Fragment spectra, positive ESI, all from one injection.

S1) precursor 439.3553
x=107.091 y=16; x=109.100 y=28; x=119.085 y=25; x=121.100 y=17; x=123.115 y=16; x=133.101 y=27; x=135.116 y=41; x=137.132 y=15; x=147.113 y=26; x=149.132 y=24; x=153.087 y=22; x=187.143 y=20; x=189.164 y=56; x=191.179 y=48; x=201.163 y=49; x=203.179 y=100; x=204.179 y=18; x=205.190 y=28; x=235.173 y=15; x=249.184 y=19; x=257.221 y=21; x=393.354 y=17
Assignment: Composition C30H47O2+; not identified further. Confidence 1.00. RT = 11.5 min.
Annotated peaks: 393.354 C29H45+ loss of CH2O2; 249.184 C16H25O2+; 203.179 C15H23+; 201.163 C15H21+; 191.179 C14H23+; 189.164 C14H21+; 149.132 C11H17+; 137.132 C10H17+; 135.116 C10H15+; 133.101 C10H13+; 119.085 C9H11+; 109.100 C8H13+

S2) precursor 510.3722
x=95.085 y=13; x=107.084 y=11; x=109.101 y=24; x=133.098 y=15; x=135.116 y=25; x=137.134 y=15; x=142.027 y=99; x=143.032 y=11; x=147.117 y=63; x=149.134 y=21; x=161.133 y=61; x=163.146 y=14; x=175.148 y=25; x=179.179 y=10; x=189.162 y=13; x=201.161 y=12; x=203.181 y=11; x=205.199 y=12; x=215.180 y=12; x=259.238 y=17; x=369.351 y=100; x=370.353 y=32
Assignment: [M+H]+ of C29H52NO4P; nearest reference CC(C)CCCC(C)C1CCC2C3CC=C4CC(OP(=O)(O)OCCN)CCC4(C)C3CCC12C, or a close isomer. RT = 11.0 min.
Annotated peaks: 369.351 C27H45+; 215.180 C16H23+; 203.181 C15H23+; 189.162 C14H21+; 179.179 C13H23+; 175.148 C13H19+; 161.133 C12H17+; 147.117 C11H15+; 142.027 C2H9NO4P+; 135.116 C10H15+; 109.101 C8H13+; 107.084 C8H11+; 95.085 C7H11+

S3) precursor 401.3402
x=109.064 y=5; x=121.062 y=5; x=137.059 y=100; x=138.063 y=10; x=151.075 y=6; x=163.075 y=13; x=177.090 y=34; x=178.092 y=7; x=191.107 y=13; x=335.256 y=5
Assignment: Composition C27H45O2+; not identified further. Class: Prenol lipids. Confidence 0.99. RT = 12.4 min.
Chance of each structure for C27H44O2 [M+H]+: CC(=CCCC1(C)CCc2cc(O)cc(C)c2O1)CCCC(C)CCCC(C)C (30%); none of these (70%)
Annotated peaks: 191.107 C12H15O2+; 177.090 C11H13O2+; 163.075 C10H11O2+; 151.075 C9H11O2+; 137.059 C8H9O2+; 109.064 C7H9O+

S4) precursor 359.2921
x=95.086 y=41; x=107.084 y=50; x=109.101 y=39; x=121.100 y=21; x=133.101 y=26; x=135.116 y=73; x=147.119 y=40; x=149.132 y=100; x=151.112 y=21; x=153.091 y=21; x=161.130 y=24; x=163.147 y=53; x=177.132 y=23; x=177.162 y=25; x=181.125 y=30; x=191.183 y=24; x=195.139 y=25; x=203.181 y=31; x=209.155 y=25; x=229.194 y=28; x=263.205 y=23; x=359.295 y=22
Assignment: Composition C24H39O2+; not identified further. Confidence 1.00. RT = 9.8 min.
Annotated peaks: 359.295 C24H39O2+ (precursor); 229.194 C17H25+; 209.155 C13H21O2+; 203.181 C15H23+; 195.139 C12H19O2+; 177.162 C13H21+; 163.147 C12H19+; 153.091 C9H13O2+; 151.112 C10H15O+; 149.132 C11H17+; 135.116 C10H15+; 133.101 C10H13+; 121.100 C9H13+; 109.101 C8H13+; 95.086 C7H11+

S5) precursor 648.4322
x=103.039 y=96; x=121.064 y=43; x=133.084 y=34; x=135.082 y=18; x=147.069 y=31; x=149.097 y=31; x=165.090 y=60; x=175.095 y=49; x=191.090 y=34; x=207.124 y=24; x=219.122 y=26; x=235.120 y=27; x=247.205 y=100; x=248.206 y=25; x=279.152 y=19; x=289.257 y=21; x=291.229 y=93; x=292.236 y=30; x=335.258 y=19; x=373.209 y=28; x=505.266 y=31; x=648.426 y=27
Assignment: Composition C33H62NO11+; not identified further. Confidence 0.99. RT = 10.2 min.
Annotated peaks: 648.426 C33H62NO11+ (precursor); 505.266 C24H41O11+; 335.258 C21H35O3+; 291.229 C19H31O2+; 247.205 C17H27O+; 235.120 C13H17NO3+•; 219.122 C10H19O5+; 207.124 C9H19O5+; 191.090 C8H15O5+; 175.095 C8H15O4+; 165.090 C10H13O2+; 149.097 C10H13O+; 121.064 C8H9O+; 103.039 C4H7O3+

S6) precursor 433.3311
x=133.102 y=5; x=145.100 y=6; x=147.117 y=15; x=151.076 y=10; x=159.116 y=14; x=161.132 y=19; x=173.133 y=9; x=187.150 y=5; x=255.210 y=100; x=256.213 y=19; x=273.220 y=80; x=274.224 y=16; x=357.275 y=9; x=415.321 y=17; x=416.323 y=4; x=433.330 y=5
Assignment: Composition C27H45O4+; not identified further. Confidence 1.00. RT = 10.0 min.
Annotated peaks: 433.330 C27H45O4+ (precursor); 415.321 C27H43O3+ loss of H2O; 273.220 C19H29O+; 255.210 C19H27+; 173.133 C13H17+; 161.132 C12H17+; 159.116 C12H15+; 151.076 C9H11O2+; 147.117 C11H15+; 145.100 C11H13+; 133.102 C10H13+

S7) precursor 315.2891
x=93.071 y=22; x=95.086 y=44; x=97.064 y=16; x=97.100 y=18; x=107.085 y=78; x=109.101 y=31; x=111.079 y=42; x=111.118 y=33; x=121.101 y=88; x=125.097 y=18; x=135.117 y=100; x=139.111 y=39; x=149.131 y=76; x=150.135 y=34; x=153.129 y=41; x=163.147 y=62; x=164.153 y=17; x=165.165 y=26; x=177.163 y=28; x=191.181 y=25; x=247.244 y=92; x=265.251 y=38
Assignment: C19H39O3+; most likely C19H38O3 as [M+H]+. No structure assigned. Confidence 0.97. RT = 12.0 min.
Annotated peaks: 265.251 C18H33O+ loss of CH6O2; 163.147 C12H19+; 149.131 C11H17+; 139.111 C9H15O+; 135.117 C10H15+; 121.101 C9H13+; 111.079 C7H11O+; 109.101 C8H13+; 107.085 C8H11+; 97.100 C7H13+; 97.064 C6H9O+; 95.086 C7H11+; 93.071 C7H9+

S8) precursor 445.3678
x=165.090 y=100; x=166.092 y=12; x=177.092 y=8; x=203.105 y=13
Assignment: Composition C29H49O3+; not identified further. Class: Prenol lipids. Confidence 1.00. RT = 11.3 min.
Chance of each structure for C29H48O3 [M+H]+: Cc1c(C)c2c(c(C)c1O)CC(=O)C(C)(CCCC(C)CCCC(C)CCCC(C)C)O2 (7%); Cc1c(C)c2c(c(C)c1O)CCC(C)(CCCC(C)CCCC(C)CCCC(C)C=O)O2 (in silico) (5%); none of these (88%)
Annotated peaks: 203.105 C13H15O2+; 177.092 C11H13O2+; 165.090 C10H13O2+

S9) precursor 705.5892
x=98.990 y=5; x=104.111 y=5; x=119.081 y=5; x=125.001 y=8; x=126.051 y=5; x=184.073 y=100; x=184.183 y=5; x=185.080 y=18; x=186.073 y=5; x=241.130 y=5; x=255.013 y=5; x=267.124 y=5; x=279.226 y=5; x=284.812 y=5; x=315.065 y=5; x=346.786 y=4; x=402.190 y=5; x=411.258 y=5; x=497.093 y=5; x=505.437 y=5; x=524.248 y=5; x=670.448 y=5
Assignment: Lipid: SM 34:0;O2 (C39H81N2O6P, [M+H]+). RT = 12.7 min.
Annotated peaks: 505.437 C29H62O4P+; 241.130 C8H22N2O4P+; 184.073 C5H15NO4P+; 119.081 C4H11N2O2+

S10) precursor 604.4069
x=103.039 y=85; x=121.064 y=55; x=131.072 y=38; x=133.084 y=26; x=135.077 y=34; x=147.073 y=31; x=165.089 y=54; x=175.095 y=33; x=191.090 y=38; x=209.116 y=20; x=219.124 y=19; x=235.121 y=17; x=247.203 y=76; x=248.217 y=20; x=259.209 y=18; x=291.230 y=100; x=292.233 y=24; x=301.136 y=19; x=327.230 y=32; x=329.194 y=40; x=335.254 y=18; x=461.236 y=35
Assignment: Composition C31H58NO10+; not identified further. Confidence 0.98. RT = 10.2 min.
Annotated peaks: 461.236 C22H37O10+; 329.194 C17H29O6+; 327.230 C22H31O2+; 291.230 C19H31O2+; 235.121 C13H17NO3+•; 219.124 C10H19O5+; 209.116 C12H17O3+; 191.090 C8H15O5+; 175.095 C8H15O4+; 121.064 C8H9O+; 103.039 C4H7O3+

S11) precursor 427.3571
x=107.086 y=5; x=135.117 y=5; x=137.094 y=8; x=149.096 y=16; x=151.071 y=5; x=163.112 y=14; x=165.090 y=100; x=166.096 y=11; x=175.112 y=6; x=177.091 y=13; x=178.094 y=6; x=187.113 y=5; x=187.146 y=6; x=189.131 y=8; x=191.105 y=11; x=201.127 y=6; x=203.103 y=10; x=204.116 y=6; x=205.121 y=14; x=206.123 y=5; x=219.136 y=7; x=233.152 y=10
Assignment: Composition C29H47O2+; not identified further. Confidence 0.94. RT = 12.2 min.
Chance of each structure for C29H46O2 [M+H]+: CC(C)=CCCC(C)=CCCC(C)CCCC1(C)CCc2c(C)c(O)c(C)c(C)c2O1 (29%); none of these (71%)
Annotated peaks: 233.152 C15H21O2+; 219.136 C14H19O2+; 205.121 C13H17O2+; 201.127 C14H17O+; 177.091 C11H13O2+; 175.112 C12H15O+; 165.090 C10H13O2+; 163.112 C11H15O+; 149.096 C10H13O+; 135.117 C10H15+; 107.086 C8H11+

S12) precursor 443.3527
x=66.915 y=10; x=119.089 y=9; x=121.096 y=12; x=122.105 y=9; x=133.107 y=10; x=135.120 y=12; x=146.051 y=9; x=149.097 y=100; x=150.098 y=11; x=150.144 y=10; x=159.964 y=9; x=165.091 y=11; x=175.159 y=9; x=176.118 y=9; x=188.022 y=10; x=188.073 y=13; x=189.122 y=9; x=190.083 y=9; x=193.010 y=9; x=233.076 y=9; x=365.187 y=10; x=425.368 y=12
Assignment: Composition C29H47O3+; not identified further. Confidence 0.97. RT = 12.0 min.
Chance of each structure for C29H46O3 [M+H]+: 7-Oxocholesteryl acetate, CC(=O)OC1CCC2(C)C(=CC(=O)C3C2CCC2(C)C(C(C)CCCC(C)C)CCC32)C1 (46%); none of these (54%)
Annotated peaks: 165.091 C10H13O2+; 149.097 C10H13O+

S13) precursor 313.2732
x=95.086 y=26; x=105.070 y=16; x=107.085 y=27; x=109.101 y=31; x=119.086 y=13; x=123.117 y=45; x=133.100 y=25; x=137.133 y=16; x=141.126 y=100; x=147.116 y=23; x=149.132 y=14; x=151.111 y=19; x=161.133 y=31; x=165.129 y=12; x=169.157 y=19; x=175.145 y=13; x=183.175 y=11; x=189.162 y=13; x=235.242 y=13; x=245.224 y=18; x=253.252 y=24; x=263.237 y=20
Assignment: C19H37O3+; most likely C19H36O3 as [M+H]+. No structure assigned. Confidence 0.93. RT = 12.3 min.
Annotated peaks: 263.237 C18H31O+ loss of CH6O2; 253.252 C17H33O+ loss of C2H4O2; 245.224 C18H29+ loss of CH8O3; 235.242 C17H31+ loss of C2H6O3; 183.175 C12H23O+; 169.157 C11H21O+; 161.133 C12H17+; 151.111 C10H15O+; 149.132 C11H17+; 147.116 C11H15+; 141.126 C9H17O+; 137.133 C10H17+; 133.100 C10H13+; 123.117 C9H15+; 119.086 C9H11+; 109.101 C8H13+; 107.085 C8H11+; 105.070 C8H9+; 95.086 C7H11+

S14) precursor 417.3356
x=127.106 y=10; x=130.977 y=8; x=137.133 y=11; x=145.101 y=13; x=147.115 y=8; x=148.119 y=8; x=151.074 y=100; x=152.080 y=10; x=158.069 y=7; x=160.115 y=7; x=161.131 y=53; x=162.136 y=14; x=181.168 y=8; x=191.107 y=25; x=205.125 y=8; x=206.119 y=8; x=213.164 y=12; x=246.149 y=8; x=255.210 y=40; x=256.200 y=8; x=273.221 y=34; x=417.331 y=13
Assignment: Composition C27H45O3+; not identified further. Confidence 0.98. RT = 12.7 min.
Chance of each structure for C27H44O3 [M+H]+: Tigogenin, CC1CCC2(OC1)OC1CC3C4CCC5CC(O)CCC5(C)C4CCC3(C)C1C2C (13%); CC1CCC2(OC1)OC1CC3C4CCC5CCC(O)CC5(C)C4CCC3(C)C1C2C (6%); CC1=C(CCC(C)CO)OC2CC3C4CCC5CC(O)CCC5(C)C4CCC3(C)C12 (5%); CC1CCC2(OC1)OC1CC3C4CCC5CCCCC5(C)C4CC(O)C3(C)C1C2C (5%); none of these (71%)
Annotated peaks: 417.331 C27H45O3+ (precursor); 273.221 C19H29O+; 255.210 C19H27+; 213.164 C16H21+; 191.107 C12H15O2+; 161.131 C12H17+; 151.074 C9H11O2+; 145.101 C11H13+; 137.133 C10H17+

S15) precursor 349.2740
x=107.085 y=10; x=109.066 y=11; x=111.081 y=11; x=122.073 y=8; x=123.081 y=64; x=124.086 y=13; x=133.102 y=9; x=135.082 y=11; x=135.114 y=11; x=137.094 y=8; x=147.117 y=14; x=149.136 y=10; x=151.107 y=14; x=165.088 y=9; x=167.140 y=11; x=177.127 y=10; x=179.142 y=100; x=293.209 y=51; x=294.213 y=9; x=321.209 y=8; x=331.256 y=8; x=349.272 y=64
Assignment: Composition C22H37O3+; not identified further. Confidence 0.93. RT = 10.5 min.
Chance of each structure for C22H36O3 [M+H]+: CCCC=Cc1oc(CCCCCCCCCCC(=O)O)c(C)c1C (14%); 12,15-Epoxy-13,14-dimethyleicosa-10,12,14-trienoic acid, CCCCCc1oc(C=CCCCCCCCCC(=O)O)c(C)c1C (13%); none of these (73%)
Annotated peaks: 349.272 C22H37O3+ (precursor); 293.209 C18H29O3+ loss of C4H8; 179.142 C12H19O+; 177.127 C12H17O+; 147.117 C11H15+; 133.102 C10H13+; 123.081 C8H11O+; 111.081 C7H11O+; 109.066 C7H9O+; 107.085 C8H11+

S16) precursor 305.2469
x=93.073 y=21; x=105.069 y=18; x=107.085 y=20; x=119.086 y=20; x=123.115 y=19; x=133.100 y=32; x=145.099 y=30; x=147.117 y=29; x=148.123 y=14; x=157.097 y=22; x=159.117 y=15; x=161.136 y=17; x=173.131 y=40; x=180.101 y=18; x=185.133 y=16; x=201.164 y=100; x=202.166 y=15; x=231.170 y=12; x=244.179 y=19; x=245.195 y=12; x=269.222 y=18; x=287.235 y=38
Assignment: Composition C20H33O2+; not identified further. Confidence 1.00. RT = 10.6 min.
Annotated peaks: 287.235 C20H31O+ loss of H2O; 201.164 C15H21+; 173.131 C13H17+; 159.117 C12H15+; 148.123 C11H16+•; 147.117 C11H15+; 133.100 C10H13+; 119.086 C9H11+; 107.085 C8H11+; 105.069 C8H9+

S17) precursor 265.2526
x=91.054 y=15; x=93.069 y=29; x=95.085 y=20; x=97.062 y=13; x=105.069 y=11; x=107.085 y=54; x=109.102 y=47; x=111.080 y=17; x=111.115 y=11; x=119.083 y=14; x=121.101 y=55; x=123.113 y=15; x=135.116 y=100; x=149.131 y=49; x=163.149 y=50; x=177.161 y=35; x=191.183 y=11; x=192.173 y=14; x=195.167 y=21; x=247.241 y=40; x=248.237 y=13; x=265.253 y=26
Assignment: Best ion formula, uncertain: C18H33O+. Confidence 0.80. RT = 10.4 min.
Annotated peaks: 265.253 C18H33O+ (precursor); 247.241 C18H31+ loss of H2O; 163.149 C12H19+; 149.131 C11H17+; 135.116 C10H15+; 121.101 C9H13+; 111.080 C7H11O+; 109.102 C8H13+; 107.085 C8H11+; 105.069 C8H9+; 95.085 C7H11+; 93.069 C7H9+; 91.054 C7H7+

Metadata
Source: Homo sapiens
Acquired on: maXis
Study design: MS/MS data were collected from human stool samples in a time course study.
Method: maXis instrument, MS/MS
Material: stool
Title: Human Stool Study from Human Stool
